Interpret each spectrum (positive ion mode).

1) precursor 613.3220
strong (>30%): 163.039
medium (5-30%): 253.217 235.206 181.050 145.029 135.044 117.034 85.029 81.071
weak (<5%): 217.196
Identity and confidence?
The ion is C31H49O12+. (p = 0.99). CE 27.5.
Assigned peaks: 81.071: C6H9+; 85.029: C4H5O2+; 117.034: C8H5O+; 135.044: C8H7O2+; 145.029: C9H5O2+; 163.039: C9H7O3+; 181.050: C9H9O4+; 217.196: C16H25+; 235.206: C16H27O+; 253.217: C16H29O2+

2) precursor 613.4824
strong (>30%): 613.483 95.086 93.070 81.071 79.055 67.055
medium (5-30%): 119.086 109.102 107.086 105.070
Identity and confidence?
C39H65O5+; most likely C39H64O5 as [M+H]+. No structure assigned. Likely class: Glycerolipids. (p = 0.98). CE 27.5.
Assigned peaks: 67.055: C5H7+; 79.055: C6H7+; 81.071: C6H9+; 93.070: C7H9+; 95.086: C7H11+; 105.070: C8H9+; 107.086: C8H11+; 109.102: C8H13+; 119.086: C9H11+; 613.483: C39H65O5+ precursor

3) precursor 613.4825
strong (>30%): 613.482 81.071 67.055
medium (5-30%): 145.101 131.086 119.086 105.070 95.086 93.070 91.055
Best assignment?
C39H65O5+; most likely C39H64O5 as [M+H]+. No structure assigned. Likely class: Glycerolipids. (p = 0.96). CE 27.5.
Assigned peaks: 67.055: C5H7+; 81.071: C6H9+; 91.055: C7H7+; 93.070: C7H9+; 95.086: C7H11+; 105.070: C8H9+; 119.086: C9H11+; 131.086: C10H11+; 145.101: C11H13+; 613.482: C39H65O5+ precursor

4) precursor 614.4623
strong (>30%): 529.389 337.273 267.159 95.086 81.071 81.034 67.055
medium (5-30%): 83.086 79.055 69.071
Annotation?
C34H64NO8+; most likely C34H60O8 as [M+NH4]+. No structure assigned. (p = 0.98). CE 27.5.
Assigned peaks: 67.055: C5H7+; 69.071: C5H9+; 79.055: C6H7+; 81.034: C5H5O+; 81.071: C6H9+; 83.086: C6H11+; 95.086: C7H11+; 267.159: C15H23O4+; 337.273: C21H37O3+; 529.389: C33H53O5+ loss of CH11NO3

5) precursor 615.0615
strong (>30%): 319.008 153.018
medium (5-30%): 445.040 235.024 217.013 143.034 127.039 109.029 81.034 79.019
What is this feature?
The ion is C27H19O17+. (p = 0.98). CE 27.5.
Assigned peaks: 79.019: C5H3O+; 81.034: C5H5O+; 109.029: C6H5O2+; 127.039: C6H7O3+; 143.034: C6H7O4+; 153.018: C7H5O4+; 235.024: C11H7O6+; 445.040: C20H13O12+

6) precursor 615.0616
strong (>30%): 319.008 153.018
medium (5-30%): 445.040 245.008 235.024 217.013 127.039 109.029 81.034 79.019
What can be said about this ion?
The ion is C27H19O17+. (p = 0.98). CE 27.5.
Assigned peaks: 79.019: C5H3O+; 81.034: C5H5O+; 109.029: C6H5O2+; 127.039: C6H7O3+; 153.018: C7H5O4+; 235.024: C11H7O6+; 445.040: C20H13O12+

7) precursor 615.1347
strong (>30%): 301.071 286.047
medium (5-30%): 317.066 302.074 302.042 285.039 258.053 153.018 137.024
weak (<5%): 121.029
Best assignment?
The ion is C29H27O15+. Likely class: Flavonoids. (p = 0.96). CE 27.5.
Assigned peaks: 121.029: C7H5O2+; 137.024: C7H5O3+; 153.018: C7H5O4+; 285.039: C15H9O6+; 286.047: C15H10O6+•; 301.071: C16H13O6+; 317.066: C16H13O7+

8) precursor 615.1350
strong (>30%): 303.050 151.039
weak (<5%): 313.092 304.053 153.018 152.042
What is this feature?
The ion is C29H27O15+. Likely class: Flavonoids. (p = 1.00). CE 27.5.
Assigned peaks: 151.039: C8H7O3+; 303.050: C15H11O7+; 313.092: C14H17O8+

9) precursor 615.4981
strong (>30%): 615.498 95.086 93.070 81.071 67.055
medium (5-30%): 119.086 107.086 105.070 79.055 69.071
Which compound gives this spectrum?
C39H67O5+; most likely C39H66O5 as [M+H]+. No structure assigned. Likely class: Glycerolipids. (p = 0.95). CE 27.5.
Assigned peaks: 67.055: C5H7+; 69.071: C5H9+; 79.055: C6H7+; 81.071: C6H9+; 93.070: C7H9+; 95.086: C7H11+; 105.070: C8H9+; 107.086: C8H11+; 119.086: C9H11+; 615.498: C39H67O5+ precursor

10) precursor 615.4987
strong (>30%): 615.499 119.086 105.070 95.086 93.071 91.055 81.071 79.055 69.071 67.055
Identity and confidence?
C39H67O5+; most likely C39H66O5 as [M+H]+. No structure assigned. Likely class: Glycerolipids. (p = 0.96). CE 27.5.
Assigned peaks: 67.055: C5H7+; 69.071: C5H9+; 79.055: C6H7+; 81.071: C6H9+; 91.055: C7H7+; 93.071: C7H9+; 95.086: C7H11+; 105.070: C8H9+; 119.086: C9H11+; 615.499: C39H67O5+ precursor

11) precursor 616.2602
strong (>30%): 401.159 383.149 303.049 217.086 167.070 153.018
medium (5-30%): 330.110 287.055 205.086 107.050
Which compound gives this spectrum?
C28H42NO14+; most likely C28H38O14 as [M+NH4]+. No structure assigned. Likely class: Lignan glycosides. (p = 0.96). CE 27.5.
Assigned peaks: 107.050: C7H7O+; 153.018: C7H5O4+; 167.070: C9H11O3+; 205.086: C12H13O3+; 217.086: C13H13O3+; 287.055: C15H11O6+; 303.049: C15H11O7+; 330.110: C18H18O6+•

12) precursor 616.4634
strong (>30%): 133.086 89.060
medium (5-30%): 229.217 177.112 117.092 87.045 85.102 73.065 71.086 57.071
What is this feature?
C30H66NO11+; most likely C30H62O11 as [M+NH4]+. No structure assigned. Likely class: Organooxygen compounds. (p = 0.99). CE 27.5.
Assigned peaks: 57.071: C4H9+; 71.086: C5H11+; 73.065: C4H9O+; 85.102: C6H13+; 87.045: C4H7O2+; 89.060: C4H9O2+; 117.092: C6H13O2+; 133.086: C6H13O3+; 177.112: C8H17O4+; 229.217: C14H29O2+
Chance of each structure for C30H62O11 [M+NH4]+: 0.46 CCCCCCCCCCOCCOCCOCCOCCOCCOCCOCCOCCOCCOCCO; 0.54 not listed

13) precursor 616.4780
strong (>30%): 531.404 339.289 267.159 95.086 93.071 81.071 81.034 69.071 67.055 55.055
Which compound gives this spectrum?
C34H66NO8+; most likely C34H62O8 as [M+NH4]+. No structure assigned. (p = 0.97). CE 27.5.
Assigned peaks: 55.055: C4H7+; 67.055: C5H7+; 69.071: C5H9+; 81.034: C5H5O+; 81.071: C6H9+; 93.071: C7H9+; 95.086: C7H11+; 267.159: C15H23O4+; 339.289: C21H39O3+; 531.404: C33H55O5+ loss of CH11NO3

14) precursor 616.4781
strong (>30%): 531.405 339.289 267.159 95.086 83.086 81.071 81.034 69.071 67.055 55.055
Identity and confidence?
C34H66NO8+; most likely C34H62O8 as [M+NH4]+. No structure assigned. (p = 0.99). CE 27.5.
Assigned peaks: 55.055: C4H7+; 67.055: C5H7+; 69.071: C5H9+; 81.034: C5H5O+; 81.071: C6H9+; 83.086: C6H11+; 95.086: C7H11+; 267.159: C15H23O4+; 339.289: C21H39O3+; 531.405: C33H55O5+ loss of CH11NO3

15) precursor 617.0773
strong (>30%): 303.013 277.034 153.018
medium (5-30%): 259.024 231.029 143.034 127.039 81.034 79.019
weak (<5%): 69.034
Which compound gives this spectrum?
The ion is C27H21O17+. Likely class: Tannins. (p = 0.99). CE 27.5.
Assigned peaks: 69.034: C4H5O+; 79.019: C5H3O+; 81.034: C5H5O+; 127.039: C6H7O3+; 143.034: C6H7O4+; 153.018: C7H5O4+; 231.029: C12H7O5+; 259.024: C13H7O6+; 277.034: C13H9O7+

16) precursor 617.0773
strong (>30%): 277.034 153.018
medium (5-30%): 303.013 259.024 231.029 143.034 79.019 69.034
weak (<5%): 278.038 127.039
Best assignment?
The ion is C27H21O17+. Likely class: Tannins. (p = 0.99). CE 27.5.
Assigned peaks: 69.034: C4H5O+; 79.019: C5H3O+; 127.039: C6H7O3+; 143.034: C6H7O4+; 153.018: C7H5O4+; 231.029: C12H7O5+; 259.024: C13H7O6+; 277.034: C13H9O7+

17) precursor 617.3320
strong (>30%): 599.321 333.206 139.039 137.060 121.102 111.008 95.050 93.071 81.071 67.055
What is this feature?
The ion is C34H49O10+. (p = 0.98). CE 27.5.
Assigned peaks: 67.055: C5H7+; 81.071: C6H9+; 93.071: C7H9+; 95.050: C6H7O+; 111.008: C5H3O3+; 121.102: C9H13+; 137.060: C8H9O2+; 139.039: C7H7O3+; 333.206: C20H29O4+; 599.321: C34H47O9+ loss of H2O

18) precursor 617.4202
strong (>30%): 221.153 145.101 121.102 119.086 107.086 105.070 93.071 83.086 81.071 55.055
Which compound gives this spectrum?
Tentative composition C40H57O5+. (p = 0.87). CE 27.5.
Assigned peaks: 55.055: C4H7+; 81.071: C6H9+; 83.086: C6H11+; 93.071: C7H9+; 105.070: C8H9+; 107.086: C8H11+; 119.086: C9H11+; 121.102: C9H13+; 145.101: C11H13+; 221.153: C14H21O2+

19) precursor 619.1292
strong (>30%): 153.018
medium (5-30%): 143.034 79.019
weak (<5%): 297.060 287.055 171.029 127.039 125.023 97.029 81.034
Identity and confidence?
The ion is C28H27O16+. (p = 0.99). CE 27.5.
Assigned peaks: 79.019: C5H3O+; 127.039: C6H7O3+; 143.034: C6H7O4+; 153.018: C7H5O4+; 171.029: C7H7O5+; 287.055: C15H11O6+; 297.060: C13H13O8+

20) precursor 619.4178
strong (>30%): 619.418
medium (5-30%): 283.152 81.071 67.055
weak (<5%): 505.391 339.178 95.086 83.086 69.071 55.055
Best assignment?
C34H60NaO8+; most likely C34H60O8 as [M+Na]+. No structure assigned. (p = 0.91). CE 27.5.
Assigned peaks: 55.055: C4H7+; 67.055: C5H7+; 69.071: C5H9+; 81.071: C6H9+; 83.086: C6H11+; 95.086: C7H11+; 283.152: C13H24NaO5+; 339.178: C16H28NaO6+; 505.391: C31H53O5+; 619.418: C34H60NaO8+ precursor

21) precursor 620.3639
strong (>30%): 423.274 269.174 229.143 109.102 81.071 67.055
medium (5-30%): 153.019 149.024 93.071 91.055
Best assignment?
C30H54NO12+; most likely C30H50O12 as [M+NH4]+. No structure assigned. (p = 0.97). CE 27.5.
Assigned peaks: 67.055: C5H7+; 81.071: C6H9+; 91.055: C7H7+; 93.071: C7H9+; 109.102: C8H13+; 149.024: C8H5O3+; 153.019: C7H5O4+; 229.143: C12H21O4+; 269.174: C15H25O4+; 423.274: C24H39O6+

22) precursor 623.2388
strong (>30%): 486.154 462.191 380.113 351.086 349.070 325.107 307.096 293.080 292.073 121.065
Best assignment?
C36H35N2O8+; most likely C36H34N2O8 as [M+H]+. No structure assigned. Likely class: 2-arylbenzofuran flavonoids. (p = 0.96). CE 27.5.
Assigned peaks: 121.065: C8H9O+; 292.073: C18H12O4+•; 307.096: C19H15O4+; 325.107: C19H17O5+; 349.070: C20H13O6+; 351.086: C20H15O6+; 380.113: C21H18NO6+; 462.191: C27H28NO6+; 486.154: C28H24NO7+

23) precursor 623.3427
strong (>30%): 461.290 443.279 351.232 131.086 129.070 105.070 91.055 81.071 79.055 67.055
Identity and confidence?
The ion is C33H51O11+. (p = 0.97). CE 27.5.
Assigned peaks: 67.055: C5H7+; 79.055: C6H7+; 81.071: C6H9+; 91.055: C7H7+; 105.070: C8H9+; 129.070: C10H9+; 131.086: C10H11+; 351.232: C24H31O2+; 443.279: C27H39O5+; 461.290: C27H41O6+

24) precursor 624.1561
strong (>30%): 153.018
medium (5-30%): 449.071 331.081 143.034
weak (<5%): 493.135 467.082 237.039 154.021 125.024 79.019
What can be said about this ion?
C27H30NO16+; most likely C27H26O16 as [M+NH4]+. No structure assigned. Likely class: Organooxygen compounds. (p = 0.99). CE 27.5.
Assigned peaks: 79.019: C5H3O+; 143.034: C6H7O4+; 153.018: C7H5O4+; 331.081: C17H15O7+; 449.071: C20H17O12+; 467.082: C20H19O13+; 493.135: C23H25O12+
Chance of each structure for C27H26O16 [M+NH4]+: 0.30 COc1cc(OC2OC(COC(=O)c3cc(O)c(O)c(O)c3)C(O)C(O)C2OC(=O)c2cc(O)c(O)c(O)c2)ccc1O; 0.03 COc1ccc(OC2OC(COC(=O)c3cc(O)c(O)c(O)c3)C(O)C(O)C2OC(=O)c2cc(O)c(O)c(O)c2)cc1O (in silico); 0.67 not listed

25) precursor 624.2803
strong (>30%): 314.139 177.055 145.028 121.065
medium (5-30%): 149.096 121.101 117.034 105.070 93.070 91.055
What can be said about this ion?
The ion is C34H42NO10+. (p = 0.95). CE 27.5.
Assigned peaks: 91.055: C7H7+; 93.070: C7H9+; 105.070: C8H9+; 117.034: C8H5O+; 121.065: C8H9O+; 121.101: C9H13+; 145.028: C9H5O2+; 149.096: C10H13O+; 177.055: C10H9O3+; 314.139: C18H20NO4+

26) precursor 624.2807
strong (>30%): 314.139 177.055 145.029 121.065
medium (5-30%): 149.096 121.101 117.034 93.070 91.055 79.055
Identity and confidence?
The ion is C34H42NO10+. (p = 0.95). CE 27.5.
Assigned peaks: 79.055: C6H7+; 91.055: C7H7+; 93.070: C7H9+; 117.034: C8H5O+; 121.065: C8H9O+; 121.101: C9H13+; 145.029: C9H5O2+; 149.096: C10H13O+; 177.055: C10H9O3+; 314.139: C18H20NO4+

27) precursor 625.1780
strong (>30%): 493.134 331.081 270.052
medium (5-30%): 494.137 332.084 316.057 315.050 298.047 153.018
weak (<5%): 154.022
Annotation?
The ion is C28H33O16+. Likely class: Flavonoids. (p = 0.91). CE 27.5.
Assigned peaks: 153.018: C7H5O4+; 270.052: C15H10O5+•; 298.047: C16H10O6+•; 315.050: C16H11O7+; 316.057: C16H12O7+•; 331.081: C17H15O7+; 493.134: C23H25O12+

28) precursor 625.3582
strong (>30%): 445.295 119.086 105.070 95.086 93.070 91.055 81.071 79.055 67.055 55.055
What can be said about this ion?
The ion is C33H53O11+. (p = 0.99). CE 27.5.
Assigned peaks: 55.055: C4H7+; 67.055: C5H7+; 79.055: C6H7+; 81.071: C6H9+; 91.055: C7H7+; 93.070: C7H9+; 95.086: C7H11+; 105.070: C8H9+; 119.086: C9H11+; 445.295: C27H41O5+

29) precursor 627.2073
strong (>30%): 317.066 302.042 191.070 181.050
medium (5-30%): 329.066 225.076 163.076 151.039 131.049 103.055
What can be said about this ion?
The ion is C32H35O13+. (p = 0.97). CE 27.5.
Assigned peaks: 103.055: C8H7+; 131.049: C9H7O+; 151.039: C8H7O3+; 163.076: C10H11O2+; 181.050: C9H9O4+; 191.070: C11H11O3+; 225.076: C11H13O5+; 302.042: C15H10O7+•; 317.066: C16H13O7+; 329.066: C17H13O7+

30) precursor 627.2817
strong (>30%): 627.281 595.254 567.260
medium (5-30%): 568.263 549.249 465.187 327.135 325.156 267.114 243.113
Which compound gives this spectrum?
C35H39N4O7+; most likely C35H38N4O7 as [M+H]+. No structure assigned. Likely class: Tetrapyrroles and derivatives. (p = 0.97). CE 27.5.
Assigned peaks: 243.113: C14H15N2O2+; 267.114: C16H15N2O2+; 325.156: C19H21N2O3+; 549.249: C33H33N4O4+ loss of C2H6O3; 567.260: C33H35N4O5+ loss of C2H4O2; 595.254: C34H35N4O6+ loss of CH4O; 627.281: C35H39N4O7+ precursor
Chance of each structure for C35H38N4O7 [M+H]+: 0.11 C=CC1=C(C)C(=CC2=NC(=C3c4[nH]c(Cc5[nH]c(C=O)c(C)c5CC)c(C)c4C(=O)C3C(=O)OC)C(CCC(=O)O)C2C)NC1=O; 0.89 not listed

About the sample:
Study organism: Persicaria chinensis
Mass spectrometer: Q Exactive
Dataset: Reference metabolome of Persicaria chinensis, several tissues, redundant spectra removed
